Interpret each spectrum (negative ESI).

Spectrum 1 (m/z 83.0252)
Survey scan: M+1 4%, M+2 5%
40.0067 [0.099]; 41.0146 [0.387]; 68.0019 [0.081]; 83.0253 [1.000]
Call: Likely formula C3H4N2O ([M-H]-, ion C3H3N2O-). (p = 0.99). tR 482 s. Energy setting: 77.
Ranked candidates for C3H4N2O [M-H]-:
N-cyanoacetamide, CC(=O)NC#N, p=0.43
other, p=0.57
Fragment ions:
83.0253 = precursor
68.0019 = C2N2O-•

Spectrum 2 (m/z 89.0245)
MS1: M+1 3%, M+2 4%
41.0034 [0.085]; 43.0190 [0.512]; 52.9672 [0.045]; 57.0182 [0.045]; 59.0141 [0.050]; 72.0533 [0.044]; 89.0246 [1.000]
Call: Ion formula C3H5O3-; adduct and structure open. (p = 1.00). tR 483 s. Energy setting: 77.
Fragment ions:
89.0246 = precursor
59.0141 = C2H3O2- (loss of CH2O)
43.0190 = C2H3O- (loss of CH2O2)
41.0034 = C2HO- (loss of CH4O2)

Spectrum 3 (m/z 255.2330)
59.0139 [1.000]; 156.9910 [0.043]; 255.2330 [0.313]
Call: Likely formula C16H32O2 ([M-H]-, ion C16H31O2-). Likely class: Fatty Acyls. (p = 0.94). tR 489 s. Energy setting: 77.
Ranked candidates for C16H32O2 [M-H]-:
Palmitic acid, CCCCCCCCCCCCCCCC(=O)O, p=0.30
Tetradecyl acetate, CCCCCCCCCCCCCCOC(C)=O, p=0.07
other, p=0.63
Fragment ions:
255.2330 = precursor
59.0139 = C2H3O2-

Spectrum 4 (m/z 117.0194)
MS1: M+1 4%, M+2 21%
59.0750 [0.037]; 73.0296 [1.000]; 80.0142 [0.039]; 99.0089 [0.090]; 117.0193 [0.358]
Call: Likely formula C4H6O4 ([M-H]-, ion C4H5O4-). (p = 0.99). tR 490 s. Energy setting: 77.
Ranked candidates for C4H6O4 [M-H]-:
Succinic acid, O=C(O)CCC(=O)O, p=0.48
3-Methoxy-3-oxopropanoic acid, COC(=O)CC(=O)O, p=0.04
other, p=0.48
Fragment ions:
117.0193 = precursor
99.0089 = C4H3O3- (loss of H2O)
73.0296 = C3H5O2- (loss of CO2)

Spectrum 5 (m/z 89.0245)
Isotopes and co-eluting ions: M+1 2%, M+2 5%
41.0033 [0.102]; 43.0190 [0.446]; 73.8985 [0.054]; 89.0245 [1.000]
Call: Ion formula C3H5O3-; adduct and structure open. (p = 1.00). tR 491 s. Energy setting: 77.
Fragment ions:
89.0245 = precursor
43.0190 = C2H3O- (loss of CH2O2)
41.0033 = C2HO- (loss of CH4O2)

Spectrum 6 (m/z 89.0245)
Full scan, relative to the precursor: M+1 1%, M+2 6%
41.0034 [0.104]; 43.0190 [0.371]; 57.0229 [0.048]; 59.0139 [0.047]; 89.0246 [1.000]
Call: Ion formula C3H5O3-; adduct and structure open. (p = 1.00). tR 495 s. Energy setting: 77.
Fragment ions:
89.0246 = precursor
59.0139 = C2H3O2- (loss of CH2O)
43.0190 = C2H3O- (loss of CH2O2)
41.0034 = C2HO- (loss of CH4O2)

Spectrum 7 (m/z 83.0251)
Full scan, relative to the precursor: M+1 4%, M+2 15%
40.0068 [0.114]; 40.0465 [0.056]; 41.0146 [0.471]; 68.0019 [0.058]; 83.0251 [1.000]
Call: Likely formula C3H4N2O ([M-H]-, ion C3H3N2O-). (p = 0.99). tR 495 s. Energy setting: 77.
Ranked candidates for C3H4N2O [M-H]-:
N-cyanoacetamide, CC(=O)NC#N, p=0.43
other, p=0.57
Fragment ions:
83.0251 = precursor
68.0019 = C2N2O-•

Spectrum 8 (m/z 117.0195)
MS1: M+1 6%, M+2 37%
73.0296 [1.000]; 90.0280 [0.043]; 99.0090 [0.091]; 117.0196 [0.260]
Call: Likely formula C4H6O4 ([M-H]-, ion C4H5O4-). (p = 0.98). tR 497 s. Energy setting: 77.
Ranked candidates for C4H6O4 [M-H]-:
Succinic acid, O=C(O)CCC(=O)O, p=0.48
Methylmalonic acid, CC(C(=O)O)C(=O)O, p=0.06
CC(O)C(=O)C(=O)O, p=0.05
other, p=0.41
Fragment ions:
117.0196 = precursor
99.0090 = C4H3O3- (loss of H2O)
73.0296 = C3H5O2- (loss of CO2)

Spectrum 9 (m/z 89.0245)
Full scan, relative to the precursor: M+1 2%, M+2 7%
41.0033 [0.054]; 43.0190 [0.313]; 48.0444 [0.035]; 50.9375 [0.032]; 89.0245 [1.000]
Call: Ion formula C3H5O3-; adduct and structure open. (p = 1.00). tR 498 s. Energy setting: 77.
Fragment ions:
89.0245 = precursor
43.0190 = C2H3O- (loss of CH2O2)
41.0033 = C2HO- (loss of CH4O2)

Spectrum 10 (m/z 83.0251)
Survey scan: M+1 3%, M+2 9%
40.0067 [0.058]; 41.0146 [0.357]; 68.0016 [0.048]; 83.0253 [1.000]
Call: Likely formula C3H4N2O ([M-H]-, ion C3H3N2O-). (p = 0.99). tR 499 s. Energy setting: 77.
Ranked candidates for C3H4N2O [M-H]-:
N-cyanoacetamide, CC(=O)NC#N, p=0.43
other, p=0.57
Fragment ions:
83.0253 = precursor
68.0016 = C2N2O-•

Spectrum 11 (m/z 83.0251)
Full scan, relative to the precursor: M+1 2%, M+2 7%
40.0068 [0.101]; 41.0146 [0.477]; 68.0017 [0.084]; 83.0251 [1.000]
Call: Likely formula C3H4N2O ([M-H]-, ion C3H3N2O-). (p = 0.99). tR 503 s. Energy setting: 77.
Ranked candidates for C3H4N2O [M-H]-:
N-cyanoacetamide, CC(=O)NC#N, p=0.43
other, p=0.57
Fragment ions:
83.0251 = precursor
68.0017 = C2N2O-•

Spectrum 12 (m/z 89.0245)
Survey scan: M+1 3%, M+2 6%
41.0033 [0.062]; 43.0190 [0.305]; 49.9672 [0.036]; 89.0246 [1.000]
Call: Ion formula C3H5O3-; adduct and structure open. (p = 1.00). tR 505 s. Energy setting: 77.
Fragment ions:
89.0246 = precursor
43.0190 = C2H3O- (loss of CH2O2)
41.0033 = C2HO- (loss of CH4O2)

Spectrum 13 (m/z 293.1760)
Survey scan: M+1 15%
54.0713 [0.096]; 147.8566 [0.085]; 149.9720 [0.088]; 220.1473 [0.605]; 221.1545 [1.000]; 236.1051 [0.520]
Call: Formula only (level 4): ion C17H25O4-; adduct uncertain. tR 505 s. Energy setting: 77.
Fragment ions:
236.1051 = C13H16O4-•
221.1545 = C14H21O2- (loss of C3H4O2)
220.1473 = C14H20O2-•

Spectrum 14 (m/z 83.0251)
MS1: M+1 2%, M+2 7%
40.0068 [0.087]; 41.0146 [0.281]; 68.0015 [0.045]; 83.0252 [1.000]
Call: Likely formula C3H4N2O ([M-H]-, ion C3H3N2O-). (p = 0.99). tR 506 s. Energy setting: 77.
Ranked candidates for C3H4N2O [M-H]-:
N-cyanoacetamide, CC(=O)NC#N, p=0.43
other, p=0.57
Fragment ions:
83.0252 = precursor
68.0015 = C2N2O-•

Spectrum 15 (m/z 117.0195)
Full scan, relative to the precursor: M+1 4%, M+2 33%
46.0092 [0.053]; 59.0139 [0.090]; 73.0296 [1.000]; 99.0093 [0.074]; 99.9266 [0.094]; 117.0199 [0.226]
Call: Likely formula C4H6O4 ([M-H]-, ion C4H5O4-). (p = 0.96). tR 508 s. Energy setting: 77.
Ranked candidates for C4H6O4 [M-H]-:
Succinic acid, O=C(O)CCC(=O)O, p=0.37
other, p=0.63
Fragment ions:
117.0199 = precursor
99.0093 = C4H3O3- (loss of H2O)
73.0296 = C3H5O2- (loss of CO2)
59.0139 = C2H3O2- (loss of C2H2O2)

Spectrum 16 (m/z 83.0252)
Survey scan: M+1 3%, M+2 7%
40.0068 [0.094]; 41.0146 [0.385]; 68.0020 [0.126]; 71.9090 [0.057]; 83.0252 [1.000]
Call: Likely formula C3H4N2O ([M-H]-, ion C3H3N2O-). (p = 0.99). tR 510 s. Energy setting: 77.
Ranked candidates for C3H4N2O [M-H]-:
N-cyanoacetamide, CC(=O)NC#N, p=0.43
other, p=0.57
Fragment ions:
83.0252 = precursor
68.0020 = C2N2O-•

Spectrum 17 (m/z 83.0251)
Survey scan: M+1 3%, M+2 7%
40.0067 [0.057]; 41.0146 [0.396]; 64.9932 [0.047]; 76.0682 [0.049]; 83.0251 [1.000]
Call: Ion formula C3H3N2O-; adduct and structure open. (p = 1.00). tR 513 s. Energy setting: 77.
Ranked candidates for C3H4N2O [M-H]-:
1,3-Dihydroimidazol-2-one, O=c1[nH]cc[nH]1, p=0.28
4H-1,3-oxazol-5-imine, N=C1CN=CO1, p=0.05
Cyanoacetamide, N#CCC(N)=O, p=0.04
other, p=0.63

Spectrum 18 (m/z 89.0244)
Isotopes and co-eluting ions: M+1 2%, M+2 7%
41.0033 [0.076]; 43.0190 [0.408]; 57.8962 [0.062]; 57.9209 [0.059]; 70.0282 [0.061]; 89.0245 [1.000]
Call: Ion formula C3H5O3-; adduct and structure open. (p = 1.00). tR 516 s. Energy setting: 77.
Fragment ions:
89.0245 = precursor
43.0190 = C2H3O- (loss of CH2O2)
41.0033 = C2HO- (loss of CH4O2)

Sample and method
Sample origin: Escherichia coli
MS platform: Thermo Orbitrap Exploris 240
Preparation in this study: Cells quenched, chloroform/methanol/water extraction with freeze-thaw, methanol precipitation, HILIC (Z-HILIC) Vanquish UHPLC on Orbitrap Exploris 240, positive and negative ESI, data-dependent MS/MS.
Dose: 4x MIC
Material: bacterial cell pellet
Strain: clinical isolate
Time: 0 h
Dataset: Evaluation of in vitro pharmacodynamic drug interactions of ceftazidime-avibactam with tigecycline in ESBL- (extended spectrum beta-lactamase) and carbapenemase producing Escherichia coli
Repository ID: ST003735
